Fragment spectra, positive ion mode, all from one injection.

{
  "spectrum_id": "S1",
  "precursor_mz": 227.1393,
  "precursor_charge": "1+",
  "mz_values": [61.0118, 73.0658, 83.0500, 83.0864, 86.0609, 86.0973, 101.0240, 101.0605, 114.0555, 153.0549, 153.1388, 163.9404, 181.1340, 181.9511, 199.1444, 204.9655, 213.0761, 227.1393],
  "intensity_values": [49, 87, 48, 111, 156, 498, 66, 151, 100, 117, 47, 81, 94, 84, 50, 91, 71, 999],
  "ion": ["", "C4H9O+", "C5H7O+", "C6H11+", "C4H8NO+", "C5H12N+", "C4H5O3+", "C5H9O2+", "C5H8NO2+", "C8H9O3+", "C9H17N2+", "", "C10H17N2O+", "", "C10H19N2O2+", "", "", "precursor"]
}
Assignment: Ion C11H19N2O3+, likely [M+H]+ of C11H18N2O3; structure open. It comes off at 4.4 min.
Possible structures for C11H18N2O3 [M+H]+ (probability): 6% CCC(C)C1NC(=O)C2C(O)CCN2C1=O; 5% CCC(C)C1NC(=O)C2CC(O)CN2C1=O; 3% CCC(C)C1NC(=O)C2CCC(O)N2C1=O; 86% other

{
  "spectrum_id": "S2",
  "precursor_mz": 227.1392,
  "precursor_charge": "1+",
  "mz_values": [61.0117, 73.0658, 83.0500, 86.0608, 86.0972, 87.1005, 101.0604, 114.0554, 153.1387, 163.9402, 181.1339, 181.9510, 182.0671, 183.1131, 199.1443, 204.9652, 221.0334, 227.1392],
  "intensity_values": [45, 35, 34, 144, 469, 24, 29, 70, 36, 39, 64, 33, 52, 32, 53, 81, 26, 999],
  "ion": ["", "C4H9O+", "C5H7O+", "C4H8NO+", "C5H12N+", "", "C5H9O2+", "C5H8NO2+", "C9H17N2+", "", "C10H17N2O+", "", "", "C9H15N2O2+", "C10H19N2O2+", "", "", "precursor"]
}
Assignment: Ion C11H19N2O3+, likely [M+H]+ of C11H18N2O3; structure open. It comes off at 3.4 min.

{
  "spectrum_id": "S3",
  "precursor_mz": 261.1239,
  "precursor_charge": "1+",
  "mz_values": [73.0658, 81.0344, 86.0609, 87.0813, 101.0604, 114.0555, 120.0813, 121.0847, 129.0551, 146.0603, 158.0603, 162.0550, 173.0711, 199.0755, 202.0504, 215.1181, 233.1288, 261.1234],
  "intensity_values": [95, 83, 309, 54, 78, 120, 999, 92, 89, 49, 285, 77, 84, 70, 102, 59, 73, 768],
  "ion": ["C4H9O+", "C5H5O+", "C4H8NO+", "C5H11O+", "C5H9O2+", "C5H8NO2+", "C8H10N+", "", "C6H9O3+", "C9H8NO+", "C10H8NO+", "C9H8NO2+", "C10H9N2O+", "C13H11O2+", "C11H8NO3+", "C13H15N2O+", "C13H17N2O2+", "precursor"]
}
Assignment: Ion C14H17N2O3+, likely [M+H]+ of C14H16N2O3; structure open. Class: Carboxylic acids and derivatives. It comes off at 3.8 min.
Possible structures for C14H16N2O3 [M+H]+ (probability): 20% cyclo(Phe-4-Hyp), O=C1C(Cc2ccccc2)N=C(O)C2CC(O)CN12; 16% cyclo(-L-Phe-D-6-Hyp), O=C1C(Cc2ccccc2)N=C(O)C2(O)CCCN12; 64% other

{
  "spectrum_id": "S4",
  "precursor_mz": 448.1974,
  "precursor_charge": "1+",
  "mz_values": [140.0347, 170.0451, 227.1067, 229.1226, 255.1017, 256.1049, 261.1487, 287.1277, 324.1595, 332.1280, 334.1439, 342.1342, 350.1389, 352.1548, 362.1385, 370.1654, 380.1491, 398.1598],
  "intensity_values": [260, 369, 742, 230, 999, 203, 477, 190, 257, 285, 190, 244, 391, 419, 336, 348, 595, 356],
  "ion": ["C6H6NO3+", "C7H8NO4+", "C15H15O2+", "C15H17O2+", "C16H15O3+", "", "C16H21O3+", "C17H19O4+", "C20H22NO3+", "C21H18NO3+", "C21H20NO3+", "C19H20NO5+", "C21H20NO4+", "C21H22NO4+", "C22H20NO4+", "C21H24NO5+", "C22H22NO5+", "C22H24NO6+"]
}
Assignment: Ion C23H30NO8+, likely [M+H]+ of C23H29NO8; structure open. It comes off at 4.5 min.

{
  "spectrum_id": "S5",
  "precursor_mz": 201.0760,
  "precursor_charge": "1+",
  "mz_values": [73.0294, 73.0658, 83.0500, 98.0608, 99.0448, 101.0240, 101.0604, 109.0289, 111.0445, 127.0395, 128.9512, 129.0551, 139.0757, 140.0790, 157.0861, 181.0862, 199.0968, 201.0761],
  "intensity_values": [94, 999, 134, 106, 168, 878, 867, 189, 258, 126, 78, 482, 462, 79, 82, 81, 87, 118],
  "ion": ["C3H5O2+", "C4H9O+", "C5H7O+", "", "C5H7O2+", "C4H5O3+", "C5H9O2+", "C6H5O2+", "C6H7O2+", "C6H7O3+", "", "C6H9O3+", "C8H11O2+", "", "C8H13O3+", "", "", "precursor"]
}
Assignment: Tentative composition C9H13O5+. It comes off at 3.5 min.

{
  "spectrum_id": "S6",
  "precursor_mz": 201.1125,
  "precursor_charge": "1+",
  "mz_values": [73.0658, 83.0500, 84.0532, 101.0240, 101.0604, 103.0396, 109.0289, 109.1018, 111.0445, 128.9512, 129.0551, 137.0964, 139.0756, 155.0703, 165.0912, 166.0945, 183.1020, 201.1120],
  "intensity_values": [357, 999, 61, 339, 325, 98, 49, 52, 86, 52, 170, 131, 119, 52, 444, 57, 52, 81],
  "ion": ["C4H9O+", "C5H7O+", "", "C4H5O3+", "C5H9O2+", "C4H7O3+", "C6H5O2+", "C8H13+", "C6H7O2+", "", "C6H9O3+", "C9H13O+", "C8H11O2+", "C8H11O3+", "C10H13O2+", "", "C10H15O3+", "precursor"]
}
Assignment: Ion formula C10H17O4+; adduct and structure open. It comes off at 4.3 min.

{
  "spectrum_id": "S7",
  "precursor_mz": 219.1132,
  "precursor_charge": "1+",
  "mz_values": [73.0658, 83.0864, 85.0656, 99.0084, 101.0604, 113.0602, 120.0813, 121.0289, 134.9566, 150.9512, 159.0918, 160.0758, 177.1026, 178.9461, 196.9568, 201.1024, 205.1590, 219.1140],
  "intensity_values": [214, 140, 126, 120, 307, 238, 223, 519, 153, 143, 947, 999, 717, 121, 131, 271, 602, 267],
  "ion": ["C4H9O+", "C6H11+", "C5H9O+", "", "C5H9O2+", "C6H9O2+", "C8H10N+", "C7H5O2+", "", "", "C10H11N2+", "C10H10NO+", "C10H13N2O+", "", "", "C12H13N2O+", "", ""]
}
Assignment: Ion C12H15N2O2+, likely [M+H]+ of C12H14N2O2; structure open. It comes off at 3.4 min.

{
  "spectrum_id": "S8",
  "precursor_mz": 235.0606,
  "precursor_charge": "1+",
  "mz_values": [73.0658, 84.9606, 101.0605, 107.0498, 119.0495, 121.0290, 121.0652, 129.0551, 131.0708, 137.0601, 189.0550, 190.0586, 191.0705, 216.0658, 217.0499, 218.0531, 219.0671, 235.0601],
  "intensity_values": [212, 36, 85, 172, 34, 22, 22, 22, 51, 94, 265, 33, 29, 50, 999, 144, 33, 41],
  "ion": ["", "", "", "C7H7O+", "", "", "", "", "", "C8H9O2+", "C11H9O3+", "", "", "", "C12H9O4+", "", "", "precursor"]
}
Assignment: Ion formula C12H11O5+; adduct and structure open. It comes off at 3.8 min.

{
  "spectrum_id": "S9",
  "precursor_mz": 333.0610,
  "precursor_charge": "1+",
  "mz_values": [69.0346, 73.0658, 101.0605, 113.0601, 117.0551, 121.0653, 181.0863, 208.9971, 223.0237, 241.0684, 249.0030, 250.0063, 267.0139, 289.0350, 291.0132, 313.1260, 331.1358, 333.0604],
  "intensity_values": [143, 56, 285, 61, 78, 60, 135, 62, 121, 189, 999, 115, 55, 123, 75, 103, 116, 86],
  "ion": ["C4H5O+", "", "", "", "", "C8H9O+", "", "", "C10H7O6+", "", "", "", "C11H7O8+", "C14H9O7+", "C13H7O8+", "", "", "precursor"]
}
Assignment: Level 4: C16H13O8+. It comes off at 3.6 min.

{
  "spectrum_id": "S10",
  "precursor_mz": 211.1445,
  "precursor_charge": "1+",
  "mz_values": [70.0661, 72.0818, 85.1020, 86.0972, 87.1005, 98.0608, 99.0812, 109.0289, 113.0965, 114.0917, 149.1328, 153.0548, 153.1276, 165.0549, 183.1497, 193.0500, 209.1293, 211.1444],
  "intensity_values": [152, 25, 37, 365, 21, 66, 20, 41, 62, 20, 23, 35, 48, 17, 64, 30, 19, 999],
  "ion": ["C4H8N+", "C4H10N+", "C6H13+", "C5H12N+", "", "C5H8NO+", "C6H11O+", "C6H5O2+", "C7H13O+", "C6H12NO+", "", "", "C10H17O+", "", "C10H19N2O+", "", "", "precursor"]
}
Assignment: Ion C11H19N2O2+, likely [M+H]+ of C11H18N2O2; structure open. Class: Carboxylic acids and derivatives. It comes off at 4.4 min.
Possible structures for C11H18N2O2 [M+H]+ (probability): 44% Cyclo(proline-leucine), CC(C)CC1NC(=O)C2CCCN2C1=O; 56% other

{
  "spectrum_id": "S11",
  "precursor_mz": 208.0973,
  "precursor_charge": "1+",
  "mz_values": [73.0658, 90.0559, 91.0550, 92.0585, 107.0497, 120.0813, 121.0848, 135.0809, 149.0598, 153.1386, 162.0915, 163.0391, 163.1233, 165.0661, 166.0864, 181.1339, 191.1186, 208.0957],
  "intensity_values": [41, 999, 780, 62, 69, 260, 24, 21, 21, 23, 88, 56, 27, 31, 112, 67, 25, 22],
  "ion": ["C4H9O+", "C3H8NO2+", "C7H7+", "", "C7H7O+", "C8H10N+", "", "", "", "", "C10H12NO+", "C9H7O3+", "", "", "C9H12NO2+", "", "", "precursor"]
}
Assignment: Ion C11H14NO3+, likely [M+H]+ of C11H13NO3; structure open. It comes off at 4.4 min.
Possible structures for C11H13NO3 [M+H]+ (probability): 20% phenylacetylalanine, CC(NC(=O)Cc1ccccc1)C(=O)O; 80% other

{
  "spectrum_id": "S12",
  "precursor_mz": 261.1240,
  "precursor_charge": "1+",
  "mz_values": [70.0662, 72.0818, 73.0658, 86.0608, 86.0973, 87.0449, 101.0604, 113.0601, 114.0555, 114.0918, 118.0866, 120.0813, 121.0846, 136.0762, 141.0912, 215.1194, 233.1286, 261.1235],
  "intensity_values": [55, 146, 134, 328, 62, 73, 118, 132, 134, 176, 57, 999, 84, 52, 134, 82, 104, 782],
  "ion": ["C4H8N+", "C4H10N+", "C4H9O+", "C4H8NO+", "C5H12N+", "C4H7O2+", "C5H9O2+", "C6H9O2+", "C5H8NO2+", "C6H12NO+", "C5H12NO2+", "C8H10N+", "", "C8H10NO+", "C8H13O2+", "C13H15N2O+", "C13H17N2O2+", "precursor"]
}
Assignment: Ion C14H17N2O3+, likely [M+H]+ of C14H16N2O3; structure open. It comes off at 4.2 min.
Possible structures for C14H16N2O3 [M+H]+ (probability): 20% cyclo(Phe-4-Hyp), O=C1C(Cc2ccccc2)N=C(O)C2CC(O)CN12; 16% cyclo(-L-Phe-D-6-Hyp), O=C1C(Cc2ccccc2)N=C(O)C2(O)CCCN12; 64% other

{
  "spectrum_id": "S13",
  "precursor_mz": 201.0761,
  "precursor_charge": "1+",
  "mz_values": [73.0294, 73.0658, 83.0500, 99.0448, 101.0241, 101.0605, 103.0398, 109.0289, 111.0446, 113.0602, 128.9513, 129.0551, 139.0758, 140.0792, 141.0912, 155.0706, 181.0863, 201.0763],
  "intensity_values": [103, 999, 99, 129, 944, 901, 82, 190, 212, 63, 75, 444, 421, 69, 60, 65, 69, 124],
  "ion": ["C3H5O2+", "C4H9O+", "C5H7O+", "C5H7O2+", "C4H5O3+", "C5H9O2+", "C4H7O3+", "C6H5O2+", "C6H7O2+", "C6H9O2+", "", "C6H9O3+", "C8H11O2+", "", "", "C8H11O3+", "", "precursor"]
}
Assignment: Tentative composition C9H13O5+. It comes off at 3.9 min.

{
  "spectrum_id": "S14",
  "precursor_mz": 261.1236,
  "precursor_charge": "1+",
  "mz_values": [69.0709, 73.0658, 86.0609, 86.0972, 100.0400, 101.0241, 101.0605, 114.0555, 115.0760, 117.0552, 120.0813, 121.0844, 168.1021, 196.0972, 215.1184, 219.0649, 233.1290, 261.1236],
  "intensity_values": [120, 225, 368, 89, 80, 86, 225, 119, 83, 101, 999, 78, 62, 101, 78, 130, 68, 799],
  "ion": ["C5H9+", "C4H9O+", "C4H8NO+", "C5H12N+", "C4H6NO2+", "C4H5O3+", "C5H9O2+", "C5H8NO2+", "C6H11O2+", "C5H9O3+", "C8H10N+", "", "C9H14NO2+", "C10H14NO3+", "C13H15N2O+", "", "C13H17N2O2+", "precursor"]
}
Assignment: Ion formula C14H17N2O3+; adduct and structure open. It comes off at 4.6 min.

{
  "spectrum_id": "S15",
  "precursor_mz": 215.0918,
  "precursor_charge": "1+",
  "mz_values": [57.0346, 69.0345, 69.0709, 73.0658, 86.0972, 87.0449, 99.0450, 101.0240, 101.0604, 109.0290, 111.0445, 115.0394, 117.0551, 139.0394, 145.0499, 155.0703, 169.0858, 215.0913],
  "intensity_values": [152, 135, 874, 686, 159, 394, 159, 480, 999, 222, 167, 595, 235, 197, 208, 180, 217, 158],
  "ion": ["C3H5O+", "C4H5O+", "C5H9+", "C4H9O+", "", "C4H7O2+", "C5H7O2+", "C4H5O3+", "C5H9O2+", "C6H5O2+", "C6H7O2+", "C5H7O3+", "C5H9O3+", "C7H7O3+", "C6H9O4+", "C8H11O3+", "C9H13O3+", "precursor"]
}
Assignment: Formula C10H14O5 ([M+H]+), rings plus double bonds: 4. No structure assigned. It comes off at 4.1 min.

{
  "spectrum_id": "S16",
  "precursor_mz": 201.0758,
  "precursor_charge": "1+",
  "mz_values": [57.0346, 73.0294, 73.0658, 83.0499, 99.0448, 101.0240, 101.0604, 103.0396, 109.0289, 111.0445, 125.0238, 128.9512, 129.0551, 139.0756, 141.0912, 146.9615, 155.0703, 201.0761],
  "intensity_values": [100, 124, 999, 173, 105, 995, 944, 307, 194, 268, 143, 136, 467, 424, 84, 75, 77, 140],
  "ion": ["C3H5O+", "C3H5O2+", "C4H9O+", "C5H7O+", "C5H7O2+", "C4H5O3+", "C5H9O2+", "C4H7O3+", "C6H5O2+", "C6H7O2+", "C6H5O3+", "", "C6H9O3+", "C8H11O2+", "", "", "C8H11O3+", "precursor"]
}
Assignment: Tentative composition C9H13O5+. It comes off at 4.2 min.

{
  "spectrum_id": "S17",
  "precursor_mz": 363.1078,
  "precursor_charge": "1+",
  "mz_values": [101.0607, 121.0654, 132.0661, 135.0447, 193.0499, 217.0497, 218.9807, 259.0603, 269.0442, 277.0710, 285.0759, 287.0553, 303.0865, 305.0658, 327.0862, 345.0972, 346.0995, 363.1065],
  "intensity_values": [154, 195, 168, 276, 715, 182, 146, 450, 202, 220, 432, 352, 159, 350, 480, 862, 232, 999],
  "ion": ["C5H9O2+", "C8H9O+", "", "C8H7O2+", "C10H9O4+", "C12H9O4+", "", "C14H11O5+", "C15H9O5+", "C14H13O6+", "C16H13O5+", "C15H11O6+", "C16H15O6+", "C15H13O7+", "C18H15O6+", "C18H17O7+", "", "precursor"]
}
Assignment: Ion formula C18H19O8+; adduct and structure open. It comes off at 3.3 min.

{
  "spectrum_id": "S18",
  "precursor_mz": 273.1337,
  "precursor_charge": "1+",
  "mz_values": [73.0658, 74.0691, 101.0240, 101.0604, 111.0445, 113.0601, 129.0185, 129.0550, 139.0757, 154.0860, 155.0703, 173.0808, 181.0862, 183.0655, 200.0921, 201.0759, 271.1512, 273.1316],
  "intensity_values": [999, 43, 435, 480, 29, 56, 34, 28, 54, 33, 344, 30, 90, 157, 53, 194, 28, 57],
  "ion": ["C4H9O+", "", "C4H5O3+", "C5H9O2+", "", "C6H9O2+", "", "", "C8H11O2+", "", "C8H11O3+", "", "C10H13O3+", "C9H11O4+", "", "C9H13O5+", "", "precursor"]
}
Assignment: Level 4: C13H21O6+. It comes off at 4.5 min.

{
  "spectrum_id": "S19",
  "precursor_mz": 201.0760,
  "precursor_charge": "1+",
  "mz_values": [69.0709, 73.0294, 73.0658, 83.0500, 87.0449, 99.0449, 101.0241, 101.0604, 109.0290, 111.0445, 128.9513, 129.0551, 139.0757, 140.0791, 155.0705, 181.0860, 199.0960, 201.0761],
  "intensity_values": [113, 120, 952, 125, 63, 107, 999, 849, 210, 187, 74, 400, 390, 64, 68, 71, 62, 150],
  "ion": ["C5H9+", "C3H5O2+", "C4H9O+", "C5H7O+", "C4H7O2+", "C5H7O2+", "C4H5O3+", "C5H9O2+", "C6H5O2+", "C6H7O2+", "", "C6H9O3+", "C8H11O2+", "", "C8H11O3+", "", "", "precursor"]
}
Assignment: Tentative composition C9H13O5+. It comes off at 4.1 min.

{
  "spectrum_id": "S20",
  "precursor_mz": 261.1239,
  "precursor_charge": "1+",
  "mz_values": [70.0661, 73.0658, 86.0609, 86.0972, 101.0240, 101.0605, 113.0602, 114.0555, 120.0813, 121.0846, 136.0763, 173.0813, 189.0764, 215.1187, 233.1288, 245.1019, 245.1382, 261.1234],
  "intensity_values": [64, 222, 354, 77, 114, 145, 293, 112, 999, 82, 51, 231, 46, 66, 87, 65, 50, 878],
  "ion": ["C4H8N+", "C4H9O+", "C4H8NO+", "C5H12N+", "C4H5O3+", "C5H9O2+", "C6H9O2+", "C5H8NO2+", "C8H10N+", "", "C8H10NO+", "", "", "C13H15N2O+", "C13H17N2O2+", "", "", "precursor"]
}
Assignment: Ion C14H17N2O3+, likely [M+H]+ of C14H16N2O3; structure open. It comes off at 4.0 min.
Possible structures for C14H16N2O3 [M+H]+ (probability): 21% cyclo(Phe-4-Hyp), O=C1C(Cc2ccccc2)N=C(O)C2CC(O)CN12; 16% cyclo(-L-Phe-D-6-Hyp), O=C1C(Cc2ccccc2)N=C(O)C2(O)CCCN12; 63% other

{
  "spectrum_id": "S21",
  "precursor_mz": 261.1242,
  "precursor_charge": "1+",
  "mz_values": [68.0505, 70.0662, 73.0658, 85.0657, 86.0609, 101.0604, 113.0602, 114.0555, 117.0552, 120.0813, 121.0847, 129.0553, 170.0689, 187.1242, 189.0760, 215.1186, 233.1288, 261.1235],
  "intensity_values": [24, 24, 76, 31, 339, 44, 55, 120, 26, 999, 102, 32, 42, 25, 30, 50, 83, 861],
  "ion": ["", "", "C4H9O+", "", "C4H8NO+", "C5H9O2+", "C6H9O2+", "C5H8NO2+", "", "C8H10N+", "", "", "", "", "", "C13H15N2O+", "C13H17N2O2+", "precursor"]
}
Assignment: Ion C14H17N2O3+, likely [M+H]+ of C14H16N2O3; structure open. It comes off at 3.6 min.
Possible structures for C14H16N2O3 [M+H]+ (probability): 21% cyclo(Phe-4-Hyp), O=C1C(Cc2ccccc2)N=C(O)C2CC(O)CN12; 16% cyclo(-L-Phe-D-6-Hyp), O=C1C(Cc2ccccc2)N=C(O)C2(O)CCCN12; 63% other

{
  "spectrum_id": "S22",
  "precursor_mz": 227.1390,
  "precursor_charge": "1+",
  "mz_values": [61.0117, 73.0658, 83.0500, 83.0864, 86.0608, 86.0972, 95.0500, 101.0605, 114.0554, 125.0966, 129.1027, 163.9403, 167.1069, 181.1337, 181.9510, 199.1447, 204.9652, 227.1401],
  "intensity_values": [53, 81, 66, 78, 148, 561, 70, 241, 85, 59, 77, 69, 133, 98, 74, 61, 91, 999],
  "ion": ["", "C4H9O+", "C5H7O+", "C6H11+", "C4H8NO+", "C5H12N+", "C6H7O+", "C5H9O2+", "C5H8NO2+", "C8H13O+", "C6H13N2O+", "", "C10H15O2+", "C10H17N2O+", "", "C10H19N2O2+", "", "precursor"]
}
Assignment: Ion C11H19N2O3+, likely [M+H]+ of C11H18N2O3; structure open. It comes off at 4.2 min.

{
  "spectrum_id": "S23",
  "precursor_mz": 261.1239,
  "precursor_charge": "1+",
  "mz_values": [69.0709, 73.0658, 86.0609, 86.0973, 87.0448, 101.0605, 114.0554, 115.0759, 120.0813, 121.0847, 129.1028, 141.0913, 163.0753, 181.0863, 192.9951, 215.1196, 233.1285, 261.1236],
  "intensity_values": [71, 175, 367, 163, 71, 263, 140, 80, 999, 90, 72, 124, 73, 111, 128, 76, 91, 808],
  "ion": ["C5H9+", "C4H9O+", "C4H8NO+", "C5H12N+", "C4H7O2+", "C5H9O2+", "C5H8NO2+", "C6H11O2+", "C8H10N+", "", "C6H13N2O+", "C8H13O2+", "C10H11O2+", "C10H13O3+", "", "C13H15N2O+", "C13H17N2O2+", "precursor"]
}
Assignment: Ion C14H17N2O3+, likely [M+H]+ of C14H16N2O3; structure open. Class: Carboxylic acids and derivatives. It comes off at 4.4 min.
Possible structures for C14H16N2O3 [M+H]+ (probability): 13% cyclo(Phe-4-Hyp), O=C1C(Cc2ccccc2)N=C(O)C2CC(O)CN12; 13% cyclo(-L-Phe-D-6-Hyp), O=C1C(Cc2ccccc2)N=C(O)C2(O)CCCN12; 74% other

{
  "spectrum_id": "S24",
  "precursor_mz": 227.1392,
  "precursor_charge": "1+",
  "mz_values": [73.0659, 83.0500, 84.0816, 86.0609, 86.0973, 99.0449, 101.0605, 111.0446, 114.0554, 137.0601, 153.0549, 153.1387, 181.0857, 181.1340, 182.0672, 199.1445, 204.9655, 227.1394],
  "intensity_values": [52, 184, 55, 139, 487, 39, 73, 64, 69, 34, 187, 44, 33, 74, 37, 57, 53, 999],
  "ion": ["C4H9O+", "C5H7O+", "C5H10N+", "C4H8NO+", "C5H12N+", "C5H7O2+", "C5H9O2+", "C6H7O2+", "C5H8NO2+", "C8H9O2+", "C8H9O3+", "C9H17N2+", "C10H13O3+", "C10H17N2O+", "", "C10H19N2O2+", "", "precursor"]
}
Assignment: Ion C11H19N2O3+, likely [M+H]+ of C11H18N2O3; structure open. It comes off at 3.8 min.
Possible structures for C11H18N2O3 [M+H]+ (probability): 10% CCC(C)C1NC(=O)C2C(O)CCN2C1=O; 3% CCC(C)C1NC(=O)C2CCC(O)N2C1=O; 87% other

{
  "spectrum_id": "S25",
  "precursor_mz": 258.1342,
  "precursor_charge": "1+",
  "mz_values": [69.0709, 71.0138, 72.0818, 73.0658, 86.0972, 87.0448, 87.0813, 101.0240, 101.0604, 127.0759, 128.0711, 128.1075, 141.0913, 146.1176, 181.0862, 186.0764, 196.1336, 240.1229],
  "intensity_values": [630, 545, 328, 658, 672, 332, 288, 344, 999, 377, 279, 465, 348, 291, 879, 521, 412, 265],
  "ion": ["C5H9+", "C3H3O2+", "C4H10N+", "C4H9O+", "C5H12N+", "C4H7O2+", "C5H11O+", "C4H5O3+", "C5H9O2+", "C7H11O2+", "C6H10NO2+", "C7H14NO+", "C8H13O2+", "C7H16NO2+", "C10H13O3+", "C8H12NO4+", "C11H18NO2+", "C12H18NO4+"]
}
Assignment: Tentative composition C12H20NO5+. It comes off at 4.5 min.

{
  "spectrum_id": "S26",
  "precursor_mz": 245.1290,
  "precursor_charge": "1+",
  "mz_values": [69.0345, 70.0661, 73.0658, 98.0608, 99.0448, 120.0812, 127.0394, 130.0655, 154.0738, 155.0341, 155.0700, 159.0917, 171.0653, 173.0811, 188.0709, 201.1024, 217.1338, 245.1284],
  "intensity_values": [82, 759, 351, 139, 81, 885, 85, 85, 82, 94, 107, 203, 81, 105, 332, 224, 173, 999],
  "ion": ["C4H5O+", "C4H8N+", "C4H9O+", "C5H8NO+", "C5H7O2+", "C8H10N+", "", "C9H8N+", "", "", "", "C10H11N2+", "", "", "C11H10NO2+", "C12H13N2O+", "C13H17N2O+", "precursor"]
}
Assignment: Ion C14H17N2O2+, likely [M+H]+ of C14H16N2O2; structure open. It comes off at 4.5 min.
Possible structures for C14H16N2O2 [M+H]+ (probability): 24% cyclo(L-Phe-D-Pro), O=C1NC(Cc2ccccc2)C(=O)N2CCCC12; 76% other

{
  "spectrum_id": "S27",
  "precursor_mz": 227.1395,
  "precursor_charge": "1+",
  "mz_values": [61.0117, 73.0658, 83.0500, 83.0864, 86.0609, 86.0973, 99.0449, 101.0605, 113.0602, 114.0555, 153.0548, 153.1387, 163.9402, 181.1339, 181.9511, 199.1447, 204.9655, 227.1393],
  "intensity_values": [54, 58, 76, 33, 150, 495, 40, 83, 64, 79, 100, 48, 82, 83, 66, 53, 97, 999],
  "ion": ["", "C4H9O+", "C5H7O+", "C6H11+", "C4H8NO+", "C5H12N+", "C5H7O2+", "C5H9O2+", "C6H9O2+", "C5H8NO2+", "C8H9O3+", "C9H17N2+", "", "C10H17N2O+", "", "C10H19N2O2+", "", "precursor"]
}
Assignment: Ion C11H19N2O3+, likely [M+H]+ of C11H18N2O3; structure open. It comes off at 4.0 min.
Possible structures for C11H18N2O3 [M+H]+ (probability): 10% CCC(C)C1NC(=O)C2C(O)CCN2C1=O; 3% CCC(C)C1NC(=O)C2CCC(O)N2C1=O; 87% other

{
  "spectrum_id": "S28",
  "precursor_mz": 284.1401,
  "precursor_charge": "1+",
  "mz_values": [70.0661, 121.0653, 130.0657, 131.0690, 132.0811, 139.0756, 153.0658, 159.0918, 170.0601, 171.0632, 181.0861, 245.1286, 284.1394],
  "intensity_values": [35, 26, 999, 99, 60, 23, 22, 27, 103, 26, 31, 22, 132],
  "ion": ["", "", "C9H8N+ indolylmethyl (quinolinium)", "", "C9H10N+ from *Cc1c[nH]c2ccccc12", "", "C7H9N2O2+ from *C1NC(=O)C2CCCN2C1=O", "C10H11N2+ tryptophan immonium", "C11H8NO+", "", "", "", "precursor"]
}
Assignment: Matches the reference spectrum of cyclo(L-Trp-L-Pro). Formula C16H17N3O2, ion [M+H]+, structure O=C1NC(Cc2c[nH]c3ccccc23)C(=O)N2CCCC12. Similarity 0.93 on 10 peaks. It comes off at 4.5 min.

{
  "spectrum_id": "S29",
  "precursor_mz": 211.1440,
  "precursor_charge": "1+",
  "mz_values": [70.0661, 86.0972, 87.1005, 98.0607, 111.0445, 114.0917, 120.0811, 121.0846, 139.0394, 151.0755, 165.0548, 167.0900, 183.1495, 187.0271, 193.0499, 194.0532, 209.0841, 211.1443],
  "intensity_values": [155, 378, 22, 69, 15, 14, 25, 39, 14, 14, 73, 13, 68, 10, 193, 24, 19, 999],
  "ion": ["C4H8N+", "C5H12N+", "", "C5H8NO+", "", "", "C8H10N+", "", "", "", "", "", "C10H19N2O+", "", "", "", "", "precursor"]
}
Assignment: Ion formula C11H19N2O2+; adduct and structure open. Class: Carboxylic acids and derivatives. It comes off at 4.2 min.
Possible structures for C11H18N2O2 [M+H]+ (probability): 25% Cyclo(proline-leucine), CC(C)CC1NC(=O)C2CCCN2C1=O; 75% other

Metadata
Organism: Fusarium fujikuroi
Mass spectrometer: Q Exactive
Study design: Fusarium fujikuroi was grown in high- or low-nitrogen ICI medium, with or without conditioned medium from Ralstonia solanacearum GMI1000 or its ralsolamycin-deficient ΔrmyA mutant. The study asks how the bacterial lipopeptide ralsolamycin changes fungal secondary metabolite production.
Sample metadata: medium: low-nitrogen ICI medium (6 mM NH4NO3); material: culture extract; treatment: unconditioned medium control
Project: Fusarium
Tags: Co-Culture 10% ICI 100% ICI
MassIVE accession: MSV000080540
